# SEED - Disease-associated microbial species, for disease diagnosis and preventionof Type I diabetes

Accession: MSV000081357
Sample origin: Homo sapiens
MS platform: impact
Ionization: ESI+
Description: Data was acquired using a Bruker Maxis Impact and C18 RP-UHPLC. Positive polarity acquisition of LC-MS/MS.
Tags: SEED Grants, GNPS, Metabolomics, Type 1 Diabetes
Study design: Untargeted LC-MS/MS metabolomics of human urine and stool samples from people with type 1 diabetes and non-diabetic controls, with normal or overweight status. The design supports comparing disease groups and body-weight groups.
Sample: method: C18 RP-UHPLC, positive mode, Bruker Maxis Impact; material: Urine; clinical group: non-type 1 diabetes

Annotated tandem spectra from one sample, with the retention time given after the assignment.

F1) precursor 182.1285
(68.050, 2);
(70.068, 3);
(79.056, 2);
(82.068, 2);
(112.112, 6) [C7H14N+ loss of C2H2N2O];
(124.051, 92) [C5H6N3O+ loss of C4H10];
(125.055, 5);
(126.066, 29) [C5H8N3O+ loss of C4H8];
(138.067, 33) [C6H8N3O+ loss of C3H8];
(139.074, 100) [C6H9N3O+•];
(140.081, 15) [C6H10N3O+ loss of C3H6];
(152.082, 15) [C7H10N3O+ loss of C2H6];
(153.089, 29) [C7H11N3O+•];
(154.097, 2);
(182.129, 32) [C9H16N3O+ (precursor)]
What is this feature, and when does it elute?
C9H16N3O+; most likely C9H15N3O as [M+H]+. No structure assigned. Elutes at 2.8 min.

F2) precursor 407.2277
(93.070, 4);
(95.087, 8);
(97.102, 2);
(99.080, 4) [C6H11O+];
(107.086, 13) [C8H11+];
(109.100, 4);
(111.080, 4);
(121.101, 35) [C9H13+];
(125.096, 7) [C8H13O+];
(135.117, 14) [C10H15+];
(137.132, 7) [C10H17+];
(139.111, 2);
(141.018, 3);
(149.096, 4);
(149.132, 5) [C11H17+];
(151.113, 2);
(169.121, 3);
(177.093, 2);
(177.164, 100) [C13H21+];
(178.167, 14);
(195.102, 3);
(195.139, 7) [C12H19O2+];
(195.175, 13) [C13H23O+];
(213.111, 4) [C11H17O4+];
(213.184, 6);
(229.050, 2);
(229.141, 27);
(230.146, 3);
(231.055, 3);
(249.064, 3);
(405.174, 3)
What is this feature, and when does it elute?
C19H35O9+; most likely C19H34O9 as [M+H]+. No structure assigned. Elutes at 2.9 min.

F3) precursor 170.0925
(68.051, 3);
(81.045, 8) [C4H5N2+ loss of C3H7NO2];
(83.062, 11);
(95.061, 66) [C5H7N2+ loss of C2H5NO2];
(96.069, 100);
(97.075, 16) [C5H9N2+ loss of C2H3NO2];
(107.061, 2);
(109.076, 23) [C6H9N2+ loss of CH3NO2];
(124.087, 23) [C6H10N3+ loss of CH2O2];
(125.072, 7) [C6H9N2O+ loss of CH3NO];
(126.102, 3);
(153.066, 3);
(170.092, 8) [C7H12N3O2+ (precursor)]
Identity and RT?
Composition C7H12N3O2+; not identified further. Elutes at 0.2 min.

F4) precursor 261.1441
(84.045, 100) [C4H6NO+];
(84.959, 6);
(86.097, 72) [C5H12N+];
(87.101, 5);
(98.062, 5);
(102.055, 5) [C4H8NO2+];
(107.050, 6) [C7H7O+];
(118.065, 6) [C8H8N+];
(121.031, 6);
(123.037, 5);
(130.049, 28) [C5H8NO3+];
(132.101, 16) [C6H14NO2+];
(133.065, 5) [C9H9O+];
(144.079, 5);
(146.060, 14) [C9H8NO+];
(157.077, 6) [C10H9N2+];
(159.034, 10);
(170.116, 10);
(188.069, 9);
(198.111, 33);
(198.996, 15);
(200.130, 6);
(200.991, 6);
(202.142, 12);
(203.021, 15);
(218.013, 6);
(221.034, 7)
What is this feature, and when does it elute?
C11H21N2O5+; most likely C11H20N2O5 as [M+H]+. No structure assigned. Elutes at 0.8 min.
Ranked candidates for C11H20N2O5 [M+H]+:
- gamma-Glutamylleucine, CC(C)CC(NC(=O)CCC(N)C(=O)O)C(=O)O 10%
- gamma-Glu-Ile, CCC(C)C(NC(=O)CCC(N)C(=O)O)C(=O)O 6%
- other 84%

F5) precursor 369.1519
(85.029, 7) [C4H5O2+];
(93.070, 5) [C7H9+];
(97.993, 4);
(100.076, 5);
(105.072, 5);
(108.086, 4);
(116.003, 8);
(133.099, 4);
(135.119, 5);
(136.119, 5);
(139.114, 4);
(145.103, 4);
(151.075, 5) [C9H11O2+];
(160.027, 5);
(162.998, 5);
(163.113, 4);
(165.092, 4) [C10H13O2+];
(169.133, 10);
(181.013, 4) [C8H5O5+];
(193.121, 96) [C10H18NaO2+];
(194.124, 13);
(199.021, 23) [C6H8NaO6+];
(216.094, 4);
(217.032, 12) [C6H10NaO7+];
(224.094, 5);
(242.107, 9);
(257.102, 3);
(263.078, 4);
(265.125, 8);
(281.118, 4);
(283.133, 18);
(291.110, 5);
(293.138, 3);
(301.143, 7);
(367.184, 6);
(369.153, 100) [C16H26NaO8+ (precursor)]
Identity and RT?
Composition C16H26NaO8+; not identified further. Elutes at 3.5 min.

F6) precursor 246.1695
(79.056, 5);
(83.059, 6);
(84.045, 45) [C4H6NO+];
(84.960, 6);
(85.048, 4);
(86.099, 5);
(91.055, 5) [C7H7+];
(93.074, 4);
(94.068, 4);
(95.086, 4) [C7H11+];
(98.983, 5);
(99.082, 3);
(101.070, 4);
(105.070, 11) [C8H9+];
(107.049, 6) [C7H7O+];
(109.062, 4);
(109.102, 4);
(116.106, 8);
(129.069, 7);
(130.050, 100) [C5H8NO3+];
(131.053, 6);
(131.085, 3);
(135.045, 6) [C8H7O2+];
(142.013, 5);
(147.077, 16);
(149.099, 4);
(150.127, 3);
(160.026, 5);
(180.137, 11);
(184.969, 3);
(192.138, 15) [C12H18NO+ loss of 3 H2O];
(202.015, 3);
(210.148, 15) [C12H20NO2+ loss of 2 H2O];
(220.031, 3);
(227.085, 6);
(238.032, 5)
Which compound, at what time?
Composition C12H24NO4+; not identified further. Elutes at 2.5 min.

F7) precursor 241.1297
(68.051, 2);
(83.061, 4) [C4H7N2+ (piece *c1cncn1C)];
(84.082, 3);
(95.061, 18) [C5H7N2+ (piece *Cc1cncn1C)];
(96.069, 35);
(97.076, 12) [C5H9N2+ (piece *Cc1cncn1C)];
(107.061, 4) [C6H7N2+];
(109.076, 100) [C6H9N2+];
(110.076, 6);
(111.055, 3) [C5H7N2O+];
(124.087, 44) [C6H10N3+];
(125.071, 4) [C6H9N2O+];
(125.090, 4);
(126.102, 48) [C6H12N3+];
(127.105, 2);
(129.065, 2);
(132.077, 2);
(135.055, 5) [C7H7N2O+];
(136.086, 4);
(142.949, 9);
(150.102, 11) [C8H12N3+ loss of C2H5NO3];
(153.066, 55) [C7H9N2O2+ (piece *C(Cc1cncn1C)C(=O)O)];
(154.071, 4);
(164.929, 4);
(168.115, 8);
(170.092, 64) [C7H12N3O2+ loss of C3H5NO];
(171.097, 5);
(178.096, 5);
(179.131, 3);
(180.112, 6) [C9H14N3O+ loss of CH3NO2];
(197.139, 8) [C9H17N4O+ loss of CO2];
(198.996, 4);
(212.102, 3);
(217.004, 2);
(224.102, 6) [C10H14N3O3+ loss of NH3];
(241.130, 17) [C10H17N4O3+ (precursor)]
What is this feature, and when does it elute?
Anserine, C10H16N4O3, [M+H]+, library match (level 2). SMILES Cn1cncc1CC(N=C(O)CCN)C(=O)O. Elutes at 0.2 min.

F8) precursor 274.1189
(83.059, 3);
(84.082, 5);
(85.029, 28) [C4H5O2+];
(85.065, 3);
(91.055, 13) [C7H7+];
(93.045, 6) [C5H5N2+];
(110.071, 100) [C5H8N3+];
(111.072, 8);
(113.059, 8);
(121.028, 3);
(137.057, 3);
(141.002, 3);
(141.021, 6);
(144.103, 7);
(145.051, 4);
(148.113, 5) [C10H14N+];
(156.076, 32) [C6H10N3O2+];
(157.079, 4);
(159.033, 6);
(171.034, 3);
(177.042, 6);
(185.012, 6);
(185.110, 3);
(189.043, 5);
(197.010, 6);
(203.024, 6);
(215.024, 7);
(217.105, 5);
(221.035, 3);
(226.037, 6);
(228.112, 6) [C13H14N3O+ loss of CH2O2];
(231.114, 3);
(233.034, 4);
(244.049, 6);
(245.030, 3);
(263.043, 4)
Annotation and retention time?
C14H16N3O3+; most likely C14H15N3O3 as [M+H]+. No structure assigned. Elutes at 0.8 min.
Ranked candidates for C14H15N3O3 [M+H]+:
- O=C(Cc1ccccc1)NC(Cc1cnc[nH]1)C(=O)O 45%
- other 55%

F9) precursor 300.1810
(69.070, 3);
(84.045, 6) [C4H6NO+];
(85.029, 17) [C4H5O2+];
(91.056, 3);
(93.069, 4) [C7H9+];
(95.086, 3);
(97.065, 13) [C6H9O+];
(113.095, 3);
(130.064, 100) [C9H8N+];
(135.042, 3);
(139.075, 4);
(140.072, 3);
(144.102, 14) [C7H14NO2+];
(147.075, 5);
(158.059, 5) [C10H8NO+];
(172.041, 14);
(173.045, 5);
(181.015, 3);
(185.044, 4);
(195.094, 6);
(197.043, 3);
(197.071, 3);
(201.043, 4);
(203.063, 3);
(208.030, 4);
(211.082, 3);
(213.106, 4);
(223.092, 6);
(230.936, 3);
(232.115, 20);
(233.121, 4);
(241.106, 4);
(300.180, 20) [C15H26NO5+ (precursor)]
Identity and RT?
Composition C15H26NO5+; not identified further. Elutes at 2.4 min.

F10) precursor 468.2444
(93.071, 2);
(119.086, 3);
(123.080, 5) [C8H11O+];
(137.095, 5) [C9H13O+];
(141.018, 4);
(175.148, 9) [C13H19+];
(185.132, 7) [C14H17+];
(193.159, 3);
(203.143, 22) [C14H19O+];
(204.146, 4);
(221.154, 100) [C14H21O2+];
(222.157, 21);
(239.164, 25) [C14H23O3+];
(240.168, 3);
(257.175, 12) [C14H25O4+];
(291.155, 2);
(297.168, 5)
Annotation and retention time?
C20H38NO11+; most likely C20H34O11 as [M+NH4]+. No structure assigned. Likely class: Fatty Acyls. Elutes at 3.7 min.

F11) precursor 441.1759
(119.085, 10) [C9H11+];
(121.064, 14) [C8H9O+];
(135.080, 31) [C9H11O+];
(137.061, 7) [C8H9O2+];
(149.097, 15) [C10H13O+];
(150.078, 7);
(151.076, 42) [C9H11O2+];
(152.079, 7);
(159.081, 9) [C11H11O+];
(159.117, 14) [C12H15+];
(163.076, 23) [C10H11O2+];
(170.059, 30);
(173.097, 10) [C12H13O+];
(173.132, 26) [C13H17+];
(186.107, 10);
(187.112, 60) [C13H15O+];
(191.071, 19) [C11H11O3+];
(192.076, 7);
(201.128, 68) [C14H17O+];
(202.129, 11);
(205.121, 28) [C13H17O2+];
(209.081, 7) [C11H13O4+];
(211.113, 12);
(219.140, 17);
(223.095, 9);
(229.077, 8);
(229.123, 71) [C15H17O2+];
(230.126, 16);
(247.132, 100) [C15H19O3+];
(248.138, 13);
(249.076, 8) [C13H13O5+];
(265.143, 13) [C15H21O4+];
(267.092, 24);
(267.153, 9);
(273.070, 8);
(285.099, 31)
Annotation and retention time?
C21H29O10+; most likely C21H28O10 as [M+H]+. No structure assigned. Elutes at 3.3 min.

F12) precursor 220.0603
(89.040, 8);
(91.054, 22) [C7H7+];
(112.989, 6);
(116.050, 10) [C8H6N+];
(116.997, 6);
(117.059, 5);
(118.065, 40) [C8H8N+];
(119.048, 30);
(120.080, 11);
(130.066, 33) [C9H8N+ loss of C2H2O4];
(131.001, 8);
(132.967, 6);
(142.018, 7);
(144.044, 7) [C9H6NO+ loss of C2H4O3];
(145.052, 11) [C9H7NO+•];
(146.060, 55) [C9H8NO+ loss of C2H2O3];
(147.044, 46) [C9H7O2+ loss of C2H3NO2];
(150.980, 7);
(158.012, 9);
(158.062, 6);
(160.029, 5);
(172.048, 7);
(173.045, 15);
(174.055, 100) [C10H8NO2+ loss of CH2O2];
(175.003, 6);
(175.056, 13);
(175.999, 8);
(192.065, 55) [C10H10NO3+ loss of CO];
(193.066, 6);
(194.940, 5);
(200.992, 8);
(220.063, 5) [C11H10NO4+ (precursor)]
What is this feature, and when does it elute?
C11H10NO4+; most likely C11H9NO4 as [M+H]+. No structure assigned. Elutes at 2.5 min.
Ranked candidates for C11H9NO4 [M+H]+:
- 4-hydroxy-8-methoxyquinoline-2-carboxylic acid, COc1cccc2c(O)cc(C(=O)O)nc12 40%
- 2-(8-hydroxy-4-oxo-1H-quinolin-2-yl)acetic acid, O=C(O)Cc1cc(=O)c2cccc(O)c2[nH]1 4%
- other 56%

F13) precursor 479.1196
(107.049, 9) [C7H7O+];
(113.024, 3);
(133.066, 13) [C9H9O+];
(134.067, 6);
(141.016, 3);
(149.059, 3);
(151.075, 13) [C9H11O2+];
(153.018, 41) [C7H5O4+];
(154.024, 4);
(159.082, 3);
(171.027, 4);
(177.054, 42) [C10H9O3+];
(178.057, 3);
(179.034, 5) [C9H7O4+];
(203.033, 4);
(253.138, 3);
(263.106, 3);
(264.110, 4);
(269.118, 7) [C17H17O3+];
(281.117, 4) [C18H17O3+];
(282.120, 7);
(285.076, 3);
(299.131, 4);
(300.133, 5);
(301.096, 3);
(301.134, 3);
(303.087, 100) [C16H15O6+];
(304.089, 17);
(305.099, 4);
(321.101, 15);
(322.104, 3);
(339.112, 15);
(355.088, 5);
(373.099, 3);
(451.140, 3);
(479.124, 9) [C22H23O12+ (precursor)]
Annotation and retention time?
Composition C22H23O12+; not identified further. Likely class: Flavonoids. Elutes at 3.7 min.
